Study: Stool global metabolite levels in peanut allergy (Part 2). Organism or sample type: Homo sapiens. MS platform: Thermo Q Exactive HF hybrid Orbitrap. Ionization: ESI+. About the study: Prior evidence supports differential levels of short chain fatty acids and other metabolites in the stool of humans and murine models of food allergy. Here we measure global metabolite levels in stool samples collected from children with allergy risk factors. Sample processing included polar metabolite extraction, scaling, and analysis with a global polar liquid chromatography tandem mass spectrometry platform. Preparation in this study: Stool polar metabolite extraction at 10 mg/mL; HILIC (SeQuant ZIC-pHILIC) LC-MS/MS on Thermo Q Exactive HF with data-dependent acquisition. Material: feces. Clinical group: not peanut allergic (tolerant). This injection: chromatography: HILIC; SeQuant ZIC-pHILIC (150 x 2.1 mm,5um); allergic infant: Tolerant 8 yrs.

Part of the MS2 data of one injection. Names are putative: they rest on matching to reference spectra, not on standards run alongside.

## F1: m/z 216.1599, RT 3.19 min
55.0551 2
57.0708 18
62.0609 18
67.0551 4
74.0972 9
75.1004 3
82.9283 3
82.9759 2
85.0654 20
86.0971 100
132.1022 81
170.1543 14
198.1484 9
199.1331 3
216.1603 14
Likely formula C11H21NO3 ([M+H]+, ion C11H22NO3+). Confidence 0.97.
Peak assignments: 57.0708 C4H9+; 62.0609 C2H8NO+; 74.0972 C4H12N+; 85.0654 C5H9O+; 86.0971 C5H12N+; 132.1022 C6H14NO2+; 170.1543 C10H20NO+; 198.1484 C11H20NO2+; 216.1603 precursor
Ranked candidates for C11H21NO3 [M+H]+: 0.05 4-methyl-2-(3-methylbutanoylamino)pentanoic acid, CC(C)CC(=O)NC(CC(C)C)C(=O)O (in silico); 0.05 4-methyl-2-(2-methylbutanoylamino)pentanoic acid, CCC(C)C(=O)NC(CC(C)C)C(=O)O; 0.90 other

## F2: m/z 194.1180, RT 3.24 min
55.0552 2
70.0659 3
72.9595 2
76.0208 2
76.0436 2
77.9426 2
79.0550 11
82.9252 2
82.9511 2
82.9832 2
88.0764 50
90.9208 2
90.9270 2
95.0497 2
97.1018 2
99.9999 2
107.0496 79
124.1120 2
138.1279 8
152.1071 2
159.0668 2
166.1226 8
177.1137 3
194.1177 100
Likely formula C11H15NO2 ([M+H]+, ion C11H16NO2+). Confidence 0.91.
Peak assignments: 79.0550 C6H7+; 88.0764 C4H10NO+; 107.0496 C7H7O+; 138.1279 C9H16N+; 166.1226 C10H16NO+; 194.1177 precursor
Ranked candidates for C11H15NO2 [M+H]+: 0.14 2-(morpholin-4-ylmethyl)phenol, Oc1ccccc1CN1CCOCC1; 0.86 other

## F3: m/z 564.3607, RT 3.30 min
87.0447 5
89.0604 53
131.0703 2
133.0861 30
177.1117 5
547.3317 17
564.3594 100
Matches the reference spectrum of dodecaethylene glycol. Formula C24H50O13, ion [M+NH4]+, structure C(COCCOCCOCCOCCOCCOCCO)OCCOCCOCCOCCOCCO. Compound class: Organic oxygen compounds > Organooxygen compounds.
Peak assignments: 87.0447 C4H7O2+; 89.0604 C4H9O2+ (*CCOCCO); 131.0703 C6H11O3+; 133.0861 C6H13O3+ (*CCOCCOCCO); 177.1117 C8H17O4+ (*CCOCCOCCOCCO); 547.3317 C24H51O13+; 564.3594 precursor

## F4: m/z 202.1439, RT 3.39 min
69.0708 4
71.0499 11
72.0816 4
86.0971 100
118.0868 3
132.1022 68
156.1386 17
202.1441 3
Likely formula C10H19NO3 ([M+H]+, ion C10H20NO3+). Class: Carboxylic acids and derivatives. Confidence 1.00.
Peak assignments: 69.0708 C5H9+; 71.0499 C4H7O+; 86.0971 C5H12N+; 132.1022 C6H14NO2+; 156.1386 C9H18NO+; 202.1441 precursor

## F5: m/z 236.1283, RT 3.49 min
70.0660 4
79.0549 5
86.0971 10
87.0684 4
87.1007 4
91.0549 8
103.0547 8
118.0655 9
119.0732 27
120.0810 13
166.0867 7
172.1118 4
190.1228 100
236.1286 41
Likely formula C13H17NO3 ([M+H]+, ion C13H18NO3+). Class: Carboxylic acids and derivatives. Confidence 0.96.
Peak assignments: 79.0549 C6H7+; 86.0971 C5H12N+; 91.0549 C7H7+; 103.0547 C8H7+; 118.0655 C8H8N+; 119.0732 C8H9N+•; 120.0810 C8H10N+; 166.0867 C9H12NO2+; 190.1228 C12H16NO+; 236.1286 precursor
Ranked candidates for C13H17NO3 [M+H]+: 0.19 CC(=O)C(C)NC(Cc1ccccc1)C(=O)O (in silico); 0.81 other

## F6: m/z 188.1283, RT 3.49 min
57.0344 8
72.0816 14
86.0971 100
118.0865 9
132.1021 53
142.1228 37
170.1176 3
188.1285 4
Likely formula C9H17NO3 ([M+H]+, ion C9H18NO3+). Confidence 0.98.
Peak assignments: 57.0344 C3H5O+; 72.0816 C4H10N+; 86.0971 C5H12N+; 118.0865 C5H12NO2+; 132.1021 C6H14NO2+; 142.1228 C8H16NO+; 188.1285 precursor

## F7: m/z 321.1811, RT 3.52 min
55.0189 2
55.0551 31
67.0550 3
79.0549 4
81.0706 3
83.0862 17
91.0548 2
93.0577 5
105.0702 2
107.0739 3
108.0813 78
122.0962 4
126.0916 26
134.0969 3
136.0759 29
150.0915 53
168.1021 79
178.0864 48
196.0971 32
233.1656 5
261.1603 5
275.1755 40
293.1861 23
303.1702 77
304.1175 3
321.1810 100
Likely formula C17H24N2O4 ([M+H]+, ion C17H25N2O4+). Confidence 0.90.
Peak assignments: 55.0551 C4H7+; 79.0549 C6H7+; 81.0706 C6H9+; 83.0862 C6H11+; 108.0813 C7H10N+; 122.0962 C8H12N+; 126.0916 C7H12NO+; 136.0759 C8H10NO+; 150.0915 C9H12NO+; 168.1021 C9H14NO2+; 178.0864 C10H12NO2+; 196.0971 C10H14NO3+; 233.1656 C14H21N2O+; 261.1603 C15H21N2O2+; 275.1755 C16H23N2O2+; 293.1861 C16H25N2O3+; 303.1702 C17H23N2O3+; 321.1810 precursor

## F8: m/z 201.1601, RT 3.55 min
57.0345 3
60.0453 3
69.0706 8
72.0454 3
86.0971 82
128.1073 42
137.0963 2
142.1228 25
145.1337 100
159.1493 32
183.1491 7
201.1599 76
C10H20N2O2, [M+H]+, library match (level 2). SMILES CCC(=O)NCCCCCNC(C)=O.
Peak assignments: 57.0345 C3H5O+; 60.0453 C2H6NO+; 69.0706 C5H9+; 72.0454 C3H6NO+; 86.0971 C5H12N+; 128.1073 C7H14NO+; 142.1228 C8H16NO+ (*CCCCCNC(=O)CC); 145.1337 C7H17N2O+ (*NCCCCCNC(C)=O); 159.1493 C8H19N2O+; 183.1491 C10H19N2O+; 201.1599 precursor

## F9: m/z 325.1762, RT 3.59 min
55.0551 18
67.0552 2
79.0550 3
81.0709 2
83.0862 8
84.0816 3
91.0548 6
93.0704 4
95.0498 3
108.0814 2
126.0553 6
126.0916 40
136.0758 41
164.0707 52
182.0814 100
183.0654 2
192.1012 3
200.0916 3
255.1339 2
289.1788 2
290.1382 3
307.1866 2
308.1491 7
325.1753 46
Tentative composition C16H25N2O5+. Another ion of the same compound would help confirm this. Confidence 0.67.
Peak assignments: 55.0551 C4H7+; 83.0862 C6H11+; 91.0548 C7H7+; 126.0553 C6H8NO2+; 126.0916 C7H12NO+; 136.0758 C8H10NO+; 164.0707 C9H10NO2+; 182.0814 C9H12NO3+; 308.1491 C16H22NO5+; 325.1753 precursor

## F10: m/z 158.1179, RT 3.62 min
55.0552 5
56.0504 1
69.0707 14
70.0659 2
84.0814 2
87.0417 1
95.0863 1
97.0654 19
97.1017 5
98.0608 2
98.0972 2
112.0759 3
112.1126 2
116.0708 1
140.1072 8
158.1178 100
The ion is C8H16NO2+. Confidence 1.00.
Peak assignments: 55.0552 C4H7+; 56.0504 C3H6N+; 69.0707 C5H9+; 70.0659 C4H8N+; 84.0814 C5H10N+; 97.0654 C6H9O+; 97.1017 C7H13+; 98.0608 C5H8NO+; 98.0972 C6H12N+; 112.0759 C6H10NO+; 112.1126 C7H14N+; 116.0708 C5H10NO2+; 140.1072 C8H14NO+; 158.1178 precursor

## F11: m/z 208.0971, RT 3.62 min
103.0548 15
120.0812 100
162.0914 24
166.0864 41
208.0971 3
[M+H]+ of N-acetylphenylalanine (C11H13NO3); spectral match. CC(=O)NC(Cc1ccccc1)C(=O)O.
Peak assignments: 103.0548 C8H7+; 120.0812 C8H10N+ phenylalanine immonium; 162.0914 C10H12NO+; 166.0864 C9H12NO2+; 208.0971 precursor

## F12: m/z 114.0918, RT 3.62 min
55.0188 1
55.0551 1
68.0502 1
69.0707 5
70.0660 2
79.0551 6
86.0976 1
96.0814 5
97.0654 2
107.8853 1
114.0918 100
The ion is C6H12NO+. Confidence 1.00.
Peak assignments: 55.0188 C3H3O+; 55.0551 C4H7+; 68.0502 C4H6N+; 69.0707 C5H9+; 70.0660 C4H8N+; 79.0551 C6H7+; 86.0976 C5H12N+; 96.0814 C6H10N+; 97.0654 C6H9O+; 114.0918 precursor

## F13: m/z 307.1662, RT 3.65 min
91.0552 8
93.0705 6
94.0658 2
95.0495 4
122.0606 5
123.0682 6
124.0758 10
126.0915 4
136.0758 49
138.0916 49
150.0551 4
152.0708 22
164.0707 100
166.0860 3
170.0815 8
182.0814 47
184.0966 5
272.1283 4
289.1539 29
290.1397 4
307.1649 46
Tentative composition C16H23N2O4+. Confidence 0.72.
Peak assignments: 91.0552 C7H7+; 93.0705 C7H9+; 122.0606 C7H8NO+; 124.0758 C7H10NO+; 126.0915 C7H12NO+; 136.0758 C8H10NO+; 138.0916 C8H12NO+; 150.0551 C8H8NO2+; 152.0708 C8H10NO2+; 164.0707 C9H10NO2+; 170.0815 C8H12NO3+; 182.0814 C9H12NO3+; 184.0966 C9H14NO3+; 289.1539 C16H21N2O3+; 290.1397 C16H20NO4+; 307.1649 precursor

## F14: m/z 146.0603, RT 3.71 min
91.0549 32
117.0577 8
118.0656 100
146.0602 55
The ion is C9H8NO+. Confidence 1.00.
Peak assignments: 91.0549 C7H7+; 118.0656 C8H8N+; 146.0602 precursor

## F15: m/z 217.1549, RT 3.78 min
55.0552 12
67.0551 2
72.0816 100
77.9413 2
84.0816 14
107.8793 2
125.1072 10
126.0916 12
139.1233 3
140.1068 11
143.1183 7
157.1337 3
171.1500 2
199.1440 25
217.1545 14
Likely formula C10H20N2O3 ([M+H]+, ion C10H21N2O3+). Class: Carboxylic acids and derivatives. Confidence 0.92.
Peak assignments: 55.0552 C4H7+; 72.0816 C4H10N+; 84.0816 C5H10N+; 125.1072 C7H13N2+; 126.0916 C7H12NO+; 140.1068 C8H14NO+; 143.1183 C7H15N2O+; 199.1440 C10H19N2O2+; 217.1545 precursor
Ranked candidates for C10H20N2O3 [M+H]+: 0.10 Valylvaline, CC(C)C(N)C(=O)NC(C(=O)O)C(C)C; 0.90 other

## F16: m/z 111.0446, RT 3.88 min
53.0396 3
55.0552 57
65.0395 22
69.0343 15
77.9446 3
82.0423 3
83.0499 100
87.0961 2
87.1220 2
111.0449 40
Likely formula C6H6O2 ([M+H]+, ion C6H7O2+). Confidence 0.95.
Peak assignments: 55.0552 C4H7+; 65.0395 C5H5+; 69.0343 C4H5O+; 83.0499 C5H7O+; 111.0449 precursor
Ranked candidates for C6H6O2 [M+H]+: 0.39 2-Furanacetaldehyde, O=CCc1ccco1; 0.05 Hydroquinone, Oc1ccc(O)cc1; 0.04 Resorcinol, Oc1cccc(O)c1; 0.03 2-(furan-3-yl)acetaldehyde, O=CCc1ccoc1; 0.49 other

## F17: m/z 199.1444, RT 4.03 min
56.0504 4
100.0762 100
The ion is C10H19N2O2+. Confidence 0.95.
Peak assignments: 100.0762 C5H10NO+

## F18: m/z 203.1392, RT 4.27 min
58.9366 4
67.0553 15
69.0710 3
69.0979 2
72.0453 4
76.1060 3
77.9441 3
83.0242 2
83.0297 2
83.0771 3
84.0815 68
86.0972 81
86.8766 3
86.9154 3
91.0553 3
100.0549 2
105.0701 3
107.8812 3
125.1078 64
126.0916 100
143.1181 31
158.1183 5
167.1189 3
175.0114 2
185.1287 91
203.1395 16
The ion is C9H19N2O3+. Confidence 0.99.
Peak assignments: 67.0553 C5H7+; 84.0815 C5H10N+; 86.0972 C5H12N+; 125.1078 C7H13N2+; 126.0916 C7H12NO+; 143.1181 C7H15N2O+; 158.1183 C8H16NO2+; 185.1287 C9H17N2O2+; 203.1395 precursor

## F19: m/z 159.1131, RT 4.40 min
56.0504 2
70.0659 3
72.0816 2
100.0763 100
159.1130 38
Likely formula C7H14N2O2 ([M+H]+, ion C7H15N2O2+). Confidence 0.99.
Peak assignments: 100.0763 C5H10NO+; 159.1130 precursor
Ranked candidates for C7H14N2O2 [M+H]+: 0.18 3-morpholin-4-ylpropanamide, NC(=O)CCN1CCOCC1; 0.09 N-methyl-2-morpholin-4-ylacetamide, CNC(=O)CN1CCOCC1; 0.73 other

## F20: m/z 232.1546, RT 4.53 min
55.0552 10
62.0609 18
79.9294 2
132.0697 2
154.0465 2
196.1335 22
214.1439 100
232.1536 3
The ion is C11H22NO4+. Confidence 1.00.
Peak assignments: 55.0552 C4H7+; 62.0609 C2H8NO+; 196.1335 C11H18NO2+; 214.1439 C11H20NO3+; 232.1536 precursor

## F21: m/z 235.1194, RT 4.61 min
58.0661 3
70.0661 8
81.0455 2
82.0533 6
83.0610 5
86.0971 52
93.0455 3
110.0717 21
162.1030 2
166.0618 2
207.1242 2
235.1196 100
The ion is C11H15N4O2+. Class: Carboxylic acids and derivatives. Confidence 1.00.
Peak assignments: 58.0661 C3H8N+; 70.0661 C4H8N+; 83.0610 C4H7N2+; 86.0971 C5H12N+; 93.0455 C5H5N2+; 110.0717 C5H8N3+; 166.0618 C7H8N3O2+; 235.1196 precursor

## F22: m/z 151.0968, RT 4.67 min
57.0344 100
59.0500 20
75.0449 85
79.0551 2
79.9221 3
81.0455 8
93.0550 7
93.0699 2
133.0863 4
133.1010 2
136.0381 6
Likely formula C6H14O4 ([M+H]+, ion C6H15O4+). Confidence 0.95.
Peak assignments: 57.0344 C3H5O+; 59.0500 C3H7O+; 75.0449 C3H7O2+; 93.0550 C3H9O3+
